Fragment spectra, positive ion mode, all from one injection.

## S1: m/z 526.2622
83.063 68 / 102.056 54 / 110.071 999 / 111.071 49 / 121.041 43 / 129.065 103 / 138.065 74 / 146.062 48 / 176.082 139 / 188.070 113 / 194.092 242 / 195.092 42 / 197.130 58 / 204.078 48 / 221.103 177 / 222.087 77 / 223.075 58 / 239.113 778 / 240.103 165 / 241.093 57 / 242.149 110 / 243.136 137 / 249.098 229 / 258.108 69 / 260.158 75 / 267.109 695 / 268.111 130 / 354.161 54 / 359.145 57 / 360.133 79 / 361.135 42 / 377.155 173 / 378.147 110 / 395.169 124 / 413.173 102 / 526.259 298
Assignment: Ion C22H36N7O8+, likely [M+H]+ of C22H35N7O8; structure open. Class: Polypeptides. Estimated probability 0.91. Observed at 3.4 min.
Possible structures for C22H35N7O8 [M+H]+ (probability): 9% CC(C)CC(NC(=O)C(CCC(N)=O)NC(=O)C(CCC(=O)O)NC(=O)C(N)Cc1cnc[nH]1)C(=O)O (in silico); 5% CCC(C)C(NC(=O)C(CCC(N)=O)NC(=O)C(CCC(=O)O)NC(=O)C(N)Cc1cnc[nH]1)C(=O)O (in silico); 86% not listed
Peak assignments: 526.259 precursor; 377.155 C16H21N6O5+ (loss of C6H15NO3); 361.135 C13H21N4O8+ (loss of C9H15N3); 359.145 C15H23N2O8+ (loss of C7H13N5); 354.161 C11H24N5O8+ (loss of C11H12N2); 243.136 C12H15N6+; 242.149 C11H20N3O3+; 240.103 C15H14NO2+; 223.075 C15H11O2+; 222.087 C10H12N3O3+; 195.092 C13H11N2+; 194.092 C9H12N3O2+; 188.070 C11H10NO2+; 176.082 C9H10N3O+; 129.065 C5H9N2O2+; 110.071 C5H8N3+; 102.056 C4H8NO2+

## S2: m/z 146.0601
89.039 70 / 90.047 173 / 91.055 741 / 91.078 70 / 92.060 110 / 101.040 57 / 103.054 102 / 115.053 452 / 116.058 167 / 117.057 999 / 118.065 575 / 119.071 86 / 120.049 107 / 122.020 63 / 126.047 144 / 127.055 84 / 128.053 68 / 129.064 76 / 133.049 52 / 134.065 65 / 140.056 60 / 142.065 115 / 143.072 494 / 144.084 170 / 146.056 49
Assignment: Composition C9H8NO+; not identified further. Class: Indoles and derivatives. May be an in-source fragment. Estimated probability 1.00. Observed at 3.5 min.
Peak assignments: 118.065 C8H8N+ (loss of CO); 117.057 C8H7N+•; 103.054 C8H7+ (loss of HNCO); 91.055 C7H7+ (loss of C2HNO); 90.047 C7H6+•; 89.039 C7H5+ (loss of C2H3NO)

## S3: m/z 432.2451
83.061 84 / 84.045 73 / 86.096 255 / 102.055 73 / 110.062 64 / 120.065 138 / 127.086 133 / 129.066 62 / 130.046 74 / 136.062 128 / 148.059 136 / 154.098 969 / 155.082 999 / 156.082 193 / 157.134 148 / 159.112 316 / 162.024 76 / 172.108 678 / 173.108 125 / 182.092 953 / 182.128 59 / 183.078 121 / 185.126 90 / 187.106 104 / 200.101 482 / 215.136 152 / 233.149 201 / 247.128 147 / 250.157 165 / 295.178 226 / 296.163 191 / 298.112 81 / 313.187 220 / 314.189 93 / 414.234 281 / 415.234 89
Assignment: Ion C18H34N5O7+, likely [M+H]+ of C18H33N5O7; structure open. Estimated probability 0.95. Observed at 3.7 min.
Possible structures for C18H33N5O7 [M+H]+ (probability): 12% CC(C)CC(NC(=O)C(C)NC(=O)C(N)CCC(N)=O)C(=O)NC(C(=O)O)C(C)O (in silico); 4% CCC(C)C(NC(=O)C(C)NC(=O)C(N)CCC(N)=O)C(=O)NC(C(=O)O)C(C)O (in silico); 84% not listed
Peak assignments: 414.234 C18H32N5O6+ (loss of H2O); 313.187 C14H25N4O4+ (loss of C4H9NO3); 250.157 C15H22O3+•; 247.128 C10H19N2O5+ (loss of C8H15N3O2); 233.149 C10H21N2O4+ (loss of C8H13N3O3); 183.078 C11H9N3+•; 182.128 C9H16N3O+; 182.092 C8H12N3O2+; 173.108 C11H13N2+; 172.108 C7H14N3O2+; 159.112 C7H15N2O2+; 157.134 C8H17N2O+; 155.082 C7H11N2O2+; 154.098 C7H12N3O+; 136.062 C5H6N5+; 129.066 C5H9N2O2+; 127.086 C6H11N2O+; 120.065 C4H10NO3+; 102.055 C4H8NO2+; 86.096 C5H12N+; 84.045 C4H6NO+; 83.061 C4H7N2+

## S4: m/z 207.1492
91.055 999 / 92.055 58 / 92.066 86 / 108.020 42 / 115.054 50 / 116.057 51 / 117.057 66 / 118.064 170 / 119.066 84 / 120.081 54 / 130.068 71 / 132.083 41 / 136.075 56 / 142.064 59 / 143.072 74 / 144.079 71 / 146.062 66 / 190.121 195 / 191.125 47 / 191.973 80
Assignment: Ion C12H19N2O+, likely [M+H]+ of C12H18N2O; structure open. Estimated probability 0.94. Observed at 3.7 min.
Peak assignments: 190.121 C12H16NO+ (loss of NH3); 136.075 C8H10NO+ (loss of C4H9N); 115.054 C9H7+ (loss of C3H12N2O); 91.055 C7H7+ (loss of C5H12N2O)

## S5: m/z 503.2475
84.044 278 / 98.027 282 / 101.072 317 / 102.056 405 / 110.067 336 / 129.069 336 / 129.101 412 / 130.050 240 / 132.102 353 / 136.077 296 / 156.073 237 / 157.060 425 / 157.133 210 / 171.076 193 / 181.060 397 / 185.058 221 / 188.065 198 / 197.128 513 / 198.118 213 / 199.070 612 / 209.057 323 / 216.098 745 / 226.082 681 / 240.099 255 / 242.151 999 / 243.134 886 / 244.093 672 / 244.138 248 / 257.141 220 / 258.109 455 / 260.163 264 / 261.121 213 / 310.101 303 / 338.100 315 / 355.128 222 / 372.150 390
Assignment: Ion C20H35N6O9+, likely [M+H]+ of C20H34N6O9; structure open. Class: Polypeptides. Estimated probability 0.92. Observed at 4.0 min.
Peak assignments: 372.150 C14H22N5O7+ (loss of C6H13NO2); 338.100 C16H18O8+•; 260.163 C16H22NO2+; 258.109 C10H16N3O5+; 244.093 C9H14N3O5+; 242.151 C11H20N3O3+; 240.099 C10H14N3O4+; 226.082 C9H12N3O4+; 216.098 C8H14N3O4+; 197.128 C10H17N2O2+; 181.060 C8H9N2O3+; 171.076 C7H11N2O3+; 157.133 C8H17N2O+; 157.060 C6H9N2O3+; 132.102 C6H14NO2+; 130.050 C5H8NO3+; 129.069 C10H9+; 102.056 C4H8NO2+; 101.072 C4H9N2O+; 84.044 C4H6NO+

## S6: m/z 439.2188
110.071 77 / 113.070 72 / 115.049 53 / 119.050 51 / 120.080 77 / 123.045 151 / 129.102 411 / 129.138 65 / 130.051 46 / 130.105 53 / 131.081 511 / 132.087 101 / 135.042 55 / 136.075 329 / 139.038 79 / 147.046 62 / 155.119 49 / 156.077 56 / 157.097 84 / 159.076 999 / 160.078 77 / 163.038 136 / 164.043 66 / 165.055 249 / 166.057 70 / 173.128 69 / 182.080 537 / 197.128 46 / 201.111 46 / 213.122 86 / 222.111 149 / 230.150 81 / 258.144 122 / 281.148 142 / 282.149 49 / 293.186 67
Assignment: Ion C20H31N4O7+, likely [M+H]+ of C20H30N4O7; structure open. Class: Polypeptides. Estimated probability 0.95. Observed at 4.0 min.
Possible structures for C20H30N4O7 [M+H]+ (probability): 18% CC(C)C(NC(=O)CNC(=O)C(N)C(C)O)C(=O)NC(Cc1ccc(O)cc1)C(=O)O (in silico); 82% not listed
Peak assignments: 293.186 C16H25N2O3+ (loss of C4H6N2O4); 281.148 C14H21N2O4+ (loss of C6H10N2O3); 258.144 C11H20N3O4+ (loss of C9H11NO3); 230.150 C10H20N3O3+; 213.122 C10H17N2O3+; 197.128 C10H17N2O2+; 173.128 C8H17N2O2+; 165.055 C9H9O3+; 159.076 C6H11N2O3+; 157.097 C7H13N2O2+; 156.077 C6H10N3O2+; 139.038 C7H7O3+; 136.075 C8H10NO+; 131.081 C5H11N2O2+; 130.051 C5H8NO3+; 129.138 C7H17N2+; 123.045 C7H7O2+; 119.050 C8H7O+; 115.049 C4H7N2O2+; 113.070 C5H9N2O+; 110.071 C5H8N3+

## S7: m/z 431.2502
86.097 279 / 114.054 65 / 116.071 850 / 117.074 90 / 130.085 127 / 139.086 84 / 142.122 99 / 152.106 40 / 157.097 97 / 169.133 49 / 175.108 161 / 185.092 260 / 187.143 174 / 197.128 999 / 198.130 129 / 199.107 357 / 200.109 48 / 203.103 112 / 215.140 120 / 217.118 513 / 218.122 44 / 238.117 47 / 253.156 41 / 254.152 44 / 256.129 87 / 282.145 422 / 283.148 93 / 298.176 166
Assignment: Ion C19H35N4O7+, likely [M+H]+ of C19H34N4O7; structure open. Estimated probability 0.99. Observed at 4.1 min.
Possible structures for C19H34N4O7 [M+H]+ (probability): 7% CC(C)CC(N)C(=O)NC(C(=O)NC(C(=O)N1CCCC1C(=O)O)C(C)O)C(C)O (in silico); 4% CCC(C)C(N)C(=O)NC(C(=O)NC(C(=O)N1CCCC1C(=O)O)C(C)O)C(C)O (in silico); 89% not listed
Peak assignments: 298.176 C14H24N3O4+ (loss of C5H11NO3); 282.145 C13H20N3O4+ (loss of C6H15NO3); 256.129 C11H18N3O4+ (loss of C8H17NO3); 254.152 C17H20NO+ (loss of C2H15N3O6); 253.156 C13H21N2O3+ (loss of C6H14N2O4); 238.117 C11H16N3O3+ (loss of C8H19NO4); 217.118 C9H17N2O4+; 215.140 C10H19N2O3+; 203.103 C8H15N2O4+; 199.107 C9H15N2O3+; 197.128 C10H17N2O2+; 187.143 C9H19N2O2+; 185.092 C8H13N2O3+; 175.108 C7H15N2O3+; 169.133 C9H17N2O+; 157.097 C7H13N2O2+; 152.106 C9H14NO+; 142.122 C8H16NO+; 139.086 C7H11N2O+; 130.085 C6H12NO2+; 116.071 C5H10NO2+; 86.097 C5H12N+

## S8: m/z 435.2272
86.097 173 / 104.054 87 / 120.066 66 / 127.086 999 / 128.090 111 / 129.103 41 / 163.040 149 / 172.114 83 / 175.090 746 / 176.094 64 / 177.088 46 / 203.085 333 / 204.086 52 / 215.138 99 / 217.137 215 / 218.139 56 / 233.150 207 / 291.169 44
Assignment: Ion C18H35N4O6S+, likely [M+H]+ of C18H34N4O6S; structure open. Class: Polypeptides. Estimated probability 0.95. Observed at 4.2 min.
Possible structures for C18H34N4O6S [M+H]+ (probability): 9% CSCCC(NC(=O)C(C)N)C(=O)NC(CC(C)C)C(=O)NC(C(=O)O)C(C)O (in silico); 4% CCC(C)C(NC(=O)C(CCSC)NC(=O)C(C)N)C(=O)NC(C(=O)O)C(C)O (in silico); 87% not listed
Peak assignments: 291.169 C16H23N2O3+ (loss of C2H12N2O3S); 233.150 C10H21N2O4+; 217.137 C10H21N2OS+; 215.138 C10H19N2O3+; 177.088 C6H13N2O4+; 175.090 C7H15N2OS+; 163.040 C9H7O3+; 127.086 C6H11N2O+; 104.054 C4H10NS+; 86.097 C5H12N+

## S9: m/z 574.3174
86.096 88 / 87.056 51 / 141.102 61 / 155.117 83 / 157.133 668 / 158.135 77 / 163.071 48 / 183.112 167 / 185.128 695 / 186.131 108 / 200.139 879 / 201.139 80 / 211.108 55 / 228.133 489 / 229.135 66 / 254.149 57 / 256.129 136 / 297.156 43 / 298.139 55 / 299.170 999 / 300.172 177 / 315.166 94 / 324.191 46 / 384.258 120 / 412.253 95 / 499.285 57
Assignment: Ion C24H44N7O9+, likely [M+H]+ of C24H43N7O9; structure open. Estimated probability 0.99. Observed at 4.4 min.
Peak assignments: 499.285 C22H39N6O7+ (loss of C2H5NO2); 324.191 C16H26N3O4+; 254.149 C12H20N3O3+; 228.133 C10H18N3O3+; 211.108 C10H15N2O3+; 201.139 C13H17N2+; 200.139 C9H18N3O2+; 185.128 C9H17N2O2+; 183.112 C9H15N2O2+; 163.071 C5H11N2O4+; 157.133 C8H17N2O+; 141.102 C7H13N2O+; 87.056 C3H7N2O+; 86.096 C5H12N+

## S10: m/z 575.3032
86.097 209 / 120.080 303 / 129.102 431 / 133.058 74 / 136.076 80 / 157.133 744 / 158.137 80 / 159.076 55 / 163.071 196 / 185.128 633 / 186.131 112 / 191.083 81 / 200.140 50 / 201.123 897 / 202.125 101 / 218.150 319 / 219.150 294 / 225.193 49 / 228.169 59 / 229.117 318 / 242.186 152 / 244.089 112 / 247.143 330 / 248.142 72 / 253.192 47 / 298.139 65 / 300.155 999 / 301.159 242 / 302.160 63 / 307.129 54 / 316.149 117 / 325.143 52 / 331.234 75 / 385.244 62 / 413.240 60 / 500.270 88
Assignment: Ion C24H43N6O10+, likely [M+H]+ of C24H42N6O10; structure open. Class: Polypeptides. Estimated probability 0.97. Observed at 4.5 min.
Peak assignments: 500.270 C22H38N5O8+ (loss of C2H5NO2); 331.234 C15H31N4O4+; 316.149 C13H22N3O6+; 300.155 C13H22N3O5+; 298.139 C13H20N3O5+; 253.192 C14H25N2O2+; 248.142 C18H18N+; 247.143 C14H19N2O2+; 242.186 C12H24N3O2+; 229.117 C10H17N2O4+; 219.150 C13H19N2O+; 218.150 C9H20N3O3+; 201.123 C9H17N2O3+; 200.140 C9H18N3O2+; 185.128 C9H17N2O2+; 163.071 C5H11N2O4+; 159.076 C6H11N2O3+; 157.133 C8H17N2O+; 136.076 C8H10NO+; 86.097 C5H12N+

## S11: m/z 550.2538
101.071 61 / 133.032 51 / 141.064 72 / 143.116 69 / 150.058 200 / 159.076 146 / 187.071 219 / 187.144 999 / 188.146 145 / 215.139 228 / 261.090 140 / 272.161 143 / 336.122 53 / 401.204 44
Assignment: Ion C22H40N5O9S+, likely [M+H]+ of C22H39N5O9S; structure open. Estimated probability 0.99. Observed at 4.5 min.
Peak assignments: 336.122 C12H22N3O6S+; 272.161 C12H22N3O4+; 215.139 C10H19N2O3+; 187.144 C9H19N2O2+; 187.071 C7H11N2O4+; 159.076 C6H11N2O3+; 150.058 C5H12NO2S+; 133.032 C5H9O2S+; 101.071 C4H9N2O+

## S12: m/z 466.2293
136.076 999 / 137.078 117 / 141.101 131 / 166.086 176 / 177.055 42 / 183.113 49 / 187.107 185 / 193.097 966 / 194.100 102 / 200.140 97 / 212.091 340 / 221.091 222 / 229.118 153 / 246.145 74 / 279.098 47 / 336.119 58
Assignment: Ion C21H32N5O7+, likely [M+H]+ of C21H31N5O7; structure open. Class: Polypeptides. Estimated probability 0.99. Observed at 4.6 min.
Possible structures for C21H31N5O7 [M+H]+ (probability): 8% CC(C)CC(NC(=O)C(CC(N)=O)NC(=O)C(Cc1ccc(O)cc1)NC(=O)CN)C(=O)O (in silico); 3% CCC(C)C(NC(=O)C(CC(N)=O)NC(=O)C(Cc1ccc(O)cc1)NC(=O)CN)C(=O)O (in silico); 89% not listed
Peak assignments: 336.119 C15H18N3O6+ (loss of C6H14N2O); 279.098 C13H15N2O5+ (loss of C8H17N3O2); 246.145 C10H20N3O4+; 229.118 C10H17N2O4+; 221.091 C11H13N2O3+; 212.091 C10H14NO4+; 200.140 C9H18N3O2+; 193.097 C10H13N2O2+; 187.107 C8H15N2O3+; 183.113 C9H15N2O2+; 177.055 C10H9O3+; 166.086 C9H12NO2+; 141.101 C7H13N2O+; 136.076 C8H10NO+

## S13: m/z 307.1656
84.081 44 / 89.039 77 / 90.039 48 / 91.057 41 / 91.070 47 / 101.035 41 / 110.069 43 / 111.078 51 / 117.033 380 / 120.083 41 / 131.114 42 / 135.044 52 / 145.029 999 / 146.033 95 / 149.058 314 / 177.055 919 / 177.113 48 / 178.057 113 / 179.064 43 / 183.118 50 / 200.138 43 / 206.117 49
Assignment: Tentative: N-(4-acetamidobutyl)-3-(4-hydroxy-3-methoxyphenyl)prop-2-enamide (C16H22N2O4, [M+H]+), COc1cc(C=CC(=O)NCCCCNC(C)=O)ccc1O, or a close isomer. Class: Phenylpropanoids and polyketides / Cinnamic acids and derivatives. Observed at 4.9 min.
Peak assignments: 177.055 C10H9O3+ (loss of C6H14N2O); 145.029 C9H5O2+ (loss of C7H18N2O2); 135.044 C8H7O2+ (loss of C8H16N2O2); 117.033 C8H5O+ (loss of C8H18N2O3); 89.039 C7H5+

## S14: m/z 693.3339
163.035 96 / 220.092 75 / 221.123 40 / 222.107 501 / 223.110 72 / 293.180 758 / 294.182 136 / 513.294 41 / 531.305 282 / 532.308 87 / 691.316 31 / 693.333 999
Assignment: Not annotated. Observed at 5.0 min.

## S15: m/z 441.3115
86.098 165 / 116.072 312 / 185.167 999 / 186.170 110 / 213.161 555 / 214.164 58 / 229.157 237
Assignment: Unknown. Observed at 5.2 min.

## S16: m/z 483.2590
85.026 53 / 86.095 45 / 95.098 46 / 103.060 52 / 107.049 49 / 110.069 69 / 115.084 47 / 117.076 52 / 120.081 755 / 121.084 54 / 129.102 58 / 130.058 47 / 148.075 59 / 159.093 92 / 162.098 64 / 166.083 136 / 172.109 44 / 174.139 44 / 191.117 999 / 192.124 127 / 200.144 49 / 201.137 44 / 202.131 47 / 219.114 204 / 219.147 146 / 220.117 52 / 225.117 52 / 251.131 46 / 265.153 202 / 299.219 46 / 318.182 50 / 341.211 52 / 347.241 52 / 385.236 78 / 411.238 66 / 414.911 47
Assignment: Ion C26H35N4O5+, likely [M+H]+ of C26H34N4O5; structure open. Estimated probability 0.93. Observed at 5.6 min.
Possible structures for C26H34N4O5 [M+H]+ (probability): 12% CC(N)C(=O)NC(Cc1ccccc1)C(=O)NC(C(=O)NC(Cc1ccccc1)C(=O)O)C(C)C (in silico); 6% CC(NC(=O)C(N)Cc1ccccc1)C(=O)NC(C(=O)NC(Cc1ccccc1)C(=O)O)C(C)C (in silico); 82% not listed
Peak assignments: 411.238 C23H31N4O3+ (loss of C3H4O2); 385.236 C24H33O4+ (loss of C2H2N4O); 341.211 C22H29O3+ (loss of C4H6N4O2); 318.182 C17H24N3O3+ (loss of C9H11NO2); 265.153 C14H21N2O3+; 219.114 C12H15N2O2+; 200.144 C14H18N+; 192.124 C11H16N2O+•; 191.117 C11H15N2O+; 172.109 C7H14N3O2+; 166.083 C4H12N3O4+; 107.049 C7H7O+; 86.095 C5H12N+

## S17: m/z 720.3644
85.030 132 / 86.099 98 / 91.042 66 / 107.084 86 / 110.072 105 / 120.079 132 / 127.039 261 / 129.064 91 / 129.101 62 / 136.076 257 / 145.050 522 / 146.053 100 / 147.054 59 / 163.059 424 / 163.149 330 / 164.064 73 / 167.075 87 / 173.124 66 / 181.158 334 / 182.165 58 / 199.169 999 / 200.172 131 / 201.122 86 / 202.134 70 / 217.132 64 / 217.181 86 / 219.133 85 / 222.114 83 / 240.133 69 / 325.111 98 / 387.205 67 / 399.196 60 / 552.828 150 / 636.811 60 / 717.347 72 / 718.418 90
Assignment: Composition C30H58NO18+; not identified further. Estimated probability 0.98. Observed at 5.6 min.
Peak assignments: 217.181 C12H25O3+; 199.169 C12H23O2+; 181.158 C12H21O+; 163.149 C12H19+; 163.059 C6H11O5+; 145.050 C6H9O4+; 127.039 C6H7O3+

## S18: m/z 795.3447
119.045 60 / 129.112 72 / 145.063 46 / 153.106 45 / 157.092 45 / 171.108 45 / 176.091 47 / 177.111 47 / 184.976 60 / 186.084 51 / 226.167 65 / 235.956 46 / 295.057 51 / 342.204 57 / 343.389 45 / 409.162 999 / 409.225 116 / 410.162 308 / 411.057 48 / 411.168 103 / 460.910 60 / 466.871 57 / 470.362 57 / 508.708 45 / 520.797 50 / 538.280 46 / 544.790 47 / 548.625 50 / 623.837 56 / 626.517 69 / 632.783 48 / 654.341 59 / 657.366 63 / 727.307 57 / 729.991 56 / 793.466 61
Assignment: Not annotated. Observed at 7.5 min.

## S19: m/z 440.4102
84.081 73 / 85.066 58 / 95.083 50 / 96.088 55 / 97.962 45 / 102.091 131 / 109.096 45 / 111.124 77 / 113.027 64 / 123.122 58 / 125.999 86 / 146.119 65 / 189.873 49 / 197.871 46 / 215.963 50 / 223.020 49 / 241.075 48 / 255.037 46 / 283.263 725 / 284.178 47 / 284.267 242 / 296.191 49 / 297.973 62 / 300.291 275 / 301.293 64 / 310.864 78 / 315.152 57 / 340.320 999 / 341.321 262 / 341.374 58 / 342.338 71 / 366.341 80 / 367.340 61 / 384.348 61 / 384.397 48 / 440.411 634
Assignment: Ion C27H54NO3+, likely [M+H]+ of C27H53NO3; structure open. Class: Fatty Acyls. Estimated probability 0.91. Observed at 9.5 min.
Possible structures for C27H53NO3 [M+H]+ (probability): 21% CCCCCCCCCCCCCCCC(=O)OCCN1C(C)(C)CC(O)CC1(C)C (in silico); 79% not listed
Peak assignments: 440.411 precursor; 384.348 C23H46NO3+ (loss of C4H8); 342.338 C21H44NO2+ (loss of C6H10O); 340.320 C21H42NO2+ (loss of C6H12O); 300.291 C18H38NO2+ (loss of C9H16O); 283.263 C18H35O2+ (loss of C9H19NO); 102.091 C5H12NO+; 84.081 C5H10N+

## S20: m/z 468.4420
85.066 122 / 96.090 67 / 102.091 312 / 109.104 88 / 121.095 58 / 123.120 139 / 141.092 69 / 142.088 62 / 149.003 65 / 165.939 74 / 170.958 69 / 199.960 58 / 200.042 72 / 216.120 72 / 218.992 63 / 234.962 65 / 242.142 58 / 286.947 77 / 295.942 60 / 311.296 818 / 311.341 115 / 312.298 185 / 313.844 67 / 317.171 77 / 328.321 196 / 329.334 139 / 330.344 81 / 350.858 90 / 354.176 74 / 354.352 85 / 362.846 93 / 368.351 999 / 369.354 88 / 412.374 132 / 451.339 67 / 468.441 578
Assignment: Composition C29H58NO3+; not identified further. Estimated probability 0.91. Observed at 10.2 min.
Possible structures for C29H57NO3 [M+H]+ (probability): 14% CCCCCCCCCCCCCCCCCC(=O)OCCN1C(C)(C)CC(O)CC1(C)C; 86% not listed
Peak assignments: 468.441 precursor; 368.351 C23H46NO2+ (loss of C6H12O); 328.321 C20H42NO2+ (loss of C9H16O); 311.296 C20H39O2+ (loss of C9H19NO); 141.092 C8H13O2+; 102.091 C5H12NO+

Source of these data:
Organism: Solanum tuberosum
MS platform: maXis Impact
Material: potato tuber
Treatment: Baked
Strain: Russet Burbank
Method: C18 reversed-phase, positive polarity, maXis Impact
Flesh color: White
Dataset: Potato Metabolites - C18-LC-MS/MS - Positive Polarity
